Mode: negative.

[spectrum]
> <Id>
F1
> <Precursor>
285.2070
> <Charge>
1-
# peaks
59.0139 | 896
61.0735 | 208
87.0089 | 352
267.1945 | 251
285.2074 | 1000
Ion formula C16H29O4-; adduct and structure open. (p = 1.00). Observed at 452 s. Collision energy 30.

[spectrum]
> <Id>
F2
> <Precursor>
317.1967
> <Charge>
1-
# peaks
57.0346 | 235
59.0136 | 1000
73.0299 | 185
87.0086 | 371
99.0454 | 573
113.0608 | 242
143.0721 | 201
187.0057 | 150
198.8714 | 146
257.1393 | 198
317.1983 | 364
Ion formula C16H29O6-; adduct and structure open. (p = 0.98). Observed at 453 s. Collision energy 30.

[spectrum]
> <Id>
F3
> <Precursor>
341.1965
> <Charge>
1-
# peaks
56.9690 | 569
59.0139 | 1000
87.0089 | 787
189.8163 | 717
Fragment formulas: 87.0089 C3H3O3-, 59.0139 C2H3O2-. Ion formula C18H29O6-; adduct and structure open. (p = 0.96). Observed at 452 s. Collision energy 30.

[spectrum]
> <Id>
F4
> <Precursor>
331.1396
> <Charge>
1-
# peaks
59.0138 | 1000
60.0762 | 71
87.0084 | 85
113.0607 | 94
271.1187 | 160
Main product ions: 271.1187 C13H19O6-, 113.0607 C6H9O2-, 59.0138 C2H3O2-. Ion formula C15H23O8-; adduct and structure open. (p = 0.99). Observed at 453 s. Collision energy 30.

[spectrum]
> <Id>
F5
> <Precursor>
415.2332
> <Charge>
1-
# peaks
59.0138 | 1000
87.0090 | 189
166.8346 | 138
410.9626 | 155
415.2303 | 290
Ion formula C21H35O8-; adduct and structure open. (p = 0.97). Observed at 453 s. Collision energy 30.

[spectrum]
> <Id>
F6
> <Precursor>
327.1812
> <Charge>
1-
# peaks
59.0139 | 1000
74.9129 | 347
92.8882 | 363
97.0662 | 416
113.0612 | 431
Ion formula C17H27O6-; adduct and structure open. (p = 0.91). Observed at 454 s. Collision energy 30.

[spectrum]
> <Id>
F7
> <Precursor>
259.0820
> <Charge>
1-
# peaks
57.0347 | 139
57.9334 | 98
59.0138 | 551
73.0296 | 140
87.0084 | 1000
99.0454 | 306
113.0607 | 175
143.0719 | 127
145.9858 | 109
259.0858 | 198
Ion formula C11H15O7-; adduct and structure open. (p = 0.99). Observed at 453 s. Collision energy 30.

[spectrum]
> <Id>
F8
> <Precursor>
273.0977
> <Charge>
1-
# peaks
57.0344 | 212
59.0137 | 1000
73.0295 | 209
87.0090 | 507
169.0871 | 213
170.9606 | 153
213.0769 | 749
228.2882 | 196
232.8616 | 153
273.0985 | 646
Ion formula C12H17O7-; adduct and structure open. (p = 0.99). Observed at 452 s. Collision energy 30.

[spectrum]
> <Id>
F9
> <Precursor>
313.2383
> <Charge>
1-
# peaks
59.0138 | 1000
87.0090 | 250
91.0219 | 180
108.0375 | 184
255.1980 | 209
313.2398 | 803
Ion formula C18H33O4-; adduct and structure open. (p = 0.92). Observed at 451 s. Collision energy 30.

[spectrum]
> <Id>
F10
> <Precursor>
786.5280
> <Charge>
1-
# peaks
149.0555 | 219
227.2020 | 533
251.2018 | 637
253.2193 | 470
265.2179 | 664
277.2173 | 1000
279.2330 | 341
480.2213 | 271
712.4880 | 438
Fragments: 277.2173 C18H29O2-, 265.2179 C17H29O2-. [M+CH3COO]- of PC 14:0_18:3, C40H74NO8P (rule-based lipid annotation). Observed at 454 s. Collision energy 30.

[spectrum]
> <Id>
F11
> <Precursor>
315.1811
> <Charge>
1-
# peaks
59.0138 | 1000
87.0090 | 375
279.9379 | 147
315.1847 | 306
Fragment formulas: 87.0090 C3H3O3-, 59.0138 C2H3O2-. Ion formula C16H27O6-; adduct and structure open. (p = 0.90). Observed at 452 s. Collision energy 30.

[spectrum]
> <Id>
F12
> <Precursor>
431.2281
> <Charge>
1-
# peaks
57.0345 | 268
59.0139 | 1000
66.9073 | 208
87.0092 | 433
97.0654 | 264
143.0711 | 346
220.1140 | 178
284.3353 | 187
Ion formula probably C21H35O9-. (p = 0.85). Observed at 452 s. Collision energy 30.

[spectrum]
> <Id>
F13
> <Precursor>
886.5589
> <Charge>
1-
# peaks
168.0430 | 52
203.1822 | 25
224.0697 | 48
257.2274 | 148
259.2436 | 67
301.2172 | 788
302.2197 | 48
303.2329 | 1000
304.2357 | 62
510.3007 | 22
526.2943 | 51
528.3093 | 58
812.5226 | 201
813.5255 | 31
Main product ions: 303.2329 C20H31O2-, 301.2172 C20H29O2-. PC 20:4_20:5, C48H78NO8P, [M+CH3COO]-; phosphatidylcholine by its class-specific fragments. Observed at 452 s. Collision energy 30.

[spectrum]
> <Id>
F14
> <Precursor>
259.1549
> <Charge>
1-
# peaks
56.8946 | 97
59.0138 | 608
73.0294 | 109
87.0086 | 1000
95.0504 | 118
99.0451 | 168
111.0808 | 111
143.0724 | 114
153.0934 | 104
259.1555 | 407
Ion formula C13H23O5-; adduct and structure open. (p = 1.00). Observed at 453 s. Collision energy 30.

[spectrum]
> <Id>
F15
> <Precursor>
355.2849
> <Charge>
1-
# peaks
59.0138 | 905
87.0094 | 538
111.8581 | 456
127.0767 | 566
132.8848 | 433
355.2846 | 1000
Ion formula C21H39O4-; adduct and structure open. (p = 0.99). Observed at 451 s. Collision energy 30.

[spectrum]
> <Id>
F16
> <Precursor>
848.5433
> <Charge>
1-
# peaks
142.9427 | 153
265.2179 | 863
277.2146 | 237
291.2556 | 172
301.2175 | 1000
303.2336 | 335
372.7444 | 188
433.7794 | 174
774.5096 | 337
[M+CH3COO]- of PC 17:2_20:5, C45H76NO8P (rule-based lipid annotation). Observed at 452 s. Collision energy 30.

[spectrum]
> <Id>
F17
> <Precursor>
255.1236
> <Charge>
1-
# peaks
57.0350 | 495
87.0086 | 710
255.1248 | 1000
Assigned ions: 87.0086 C3H3O3-, 57.0350 C3H5O-. Ion formula C13H19O5-; adduct and structure open. (p = 0.95). Observed at 454 s. Collision energy 30.

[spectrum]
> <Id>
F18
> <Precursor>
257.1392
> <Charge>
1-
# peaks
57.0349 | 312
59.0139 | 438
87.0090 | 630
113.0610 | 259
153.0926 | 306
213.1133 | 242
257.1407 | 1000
Ion formula C13H21O5-; adduct and structure open. (p = 1.00). Observed at 453 s. Collision energy 30.

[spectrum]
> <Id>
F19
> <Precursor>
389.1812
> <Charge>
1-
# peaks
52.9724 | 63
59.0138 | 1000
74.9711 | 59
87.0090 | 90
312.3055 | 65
Ion formula C18H29O9-; adduct and structure open. (p = 0.95). Observed at 453 s. Collision energy 30.

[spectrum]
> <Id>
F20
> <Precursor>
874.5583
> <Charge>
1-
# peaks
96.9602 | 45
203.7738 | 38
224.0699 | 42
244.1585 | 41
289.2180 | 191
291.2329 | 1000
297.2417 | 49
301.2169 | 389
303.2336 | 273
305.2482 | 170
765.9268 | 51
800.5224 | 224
phosphatidylcholine; PC 39:8; C47H78NO8P; [M+CH3COO]-. Observed at 452 s. Collision energy 30.

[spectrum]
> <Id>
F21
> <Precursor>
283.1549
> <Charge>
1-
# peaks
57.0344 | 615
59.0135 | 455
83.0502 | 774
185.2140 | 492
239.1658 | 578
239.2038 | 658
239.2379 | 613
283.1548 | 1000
Ion formula C15H23O5-; adduct and structure open. (p = 1.00). Observed at 452 s. Collision energy 30.

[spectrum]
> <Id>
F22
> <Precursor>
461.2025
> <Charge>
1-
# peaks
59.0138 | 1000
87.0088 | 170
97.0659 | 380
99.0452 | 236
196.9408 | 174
Ion formula C21H33O11-; adduct and structure open. (p = 0.99). Observed at 452 s. Collision energy 30.

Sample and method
Instrument: Thermo Orbitrap ID-X Tribrid
Run type: pooled QC
Method: negative mode lipidomics, C18
Sample: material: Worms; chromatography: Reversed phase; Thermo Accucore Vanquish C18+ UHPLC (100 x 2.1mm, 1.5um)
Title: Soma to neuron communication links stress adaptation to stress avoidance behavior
